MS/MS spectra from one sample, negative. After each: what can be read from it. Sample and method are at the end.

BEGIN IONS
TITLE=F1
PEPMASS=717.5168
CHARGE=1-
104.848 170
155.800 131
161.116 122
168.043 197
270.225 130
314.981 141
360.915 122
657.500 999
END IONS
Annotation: Lipid: SM 32:2;O2 (C37H73N2O6P, [M+HCOO]-). Retention 264 s. Energy setting: 35.
Peak assignments: 168.043 = C4H11NO4P-

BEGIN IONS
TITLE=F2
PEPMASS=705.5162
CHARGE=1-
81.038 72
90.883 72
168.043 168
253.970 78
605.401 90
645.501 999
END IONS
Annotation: Lipid: SM 31:1;O2 (C36H73N2O6P, [M+HCOO]-). Retention 285 s. Energy setting: 35.
Peak assignments: 168.043 = C4H11NO4P-

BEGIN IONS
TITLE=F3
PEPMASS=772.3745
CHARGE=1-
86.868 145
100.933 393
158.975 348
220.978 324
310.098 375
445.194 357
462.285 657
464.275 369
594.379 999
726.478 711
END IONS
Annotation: Not annotated. Retention 267 s. Energy setting: 35.

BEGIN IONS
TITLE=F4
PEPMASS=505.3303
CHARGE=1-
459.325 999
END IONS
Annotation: Ion formula C33H45O4-; adduct and structure open. Retention 281 s. Energy setting: 35.
Peak assignments: 459.325 = C32H43O2- (loss of CH2O2)

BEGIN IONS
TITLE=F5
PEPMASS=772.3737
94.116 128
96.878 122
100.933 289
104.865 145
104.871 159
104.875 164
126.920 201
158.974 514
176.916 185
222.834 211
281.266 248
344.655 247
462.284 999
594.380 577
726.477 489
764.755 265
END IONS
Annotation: Not annotated. Retention 274 s. Energy setting: 35.

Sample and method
Organism: Homo sapiens
Instrument: Obitrap ID-X Tribrid
Study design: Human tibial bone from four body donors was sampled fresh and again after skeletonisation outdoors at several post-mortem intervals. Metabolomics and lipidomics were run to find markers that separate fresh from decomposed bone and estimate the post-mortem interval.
Material: tibial bone
Clinical group: deceased body donor
Decomposition stage: Fresh
Time: 2-10 days (fresh, pre-placement)
Method: HILIC, negative ESI, metabolomics
Study: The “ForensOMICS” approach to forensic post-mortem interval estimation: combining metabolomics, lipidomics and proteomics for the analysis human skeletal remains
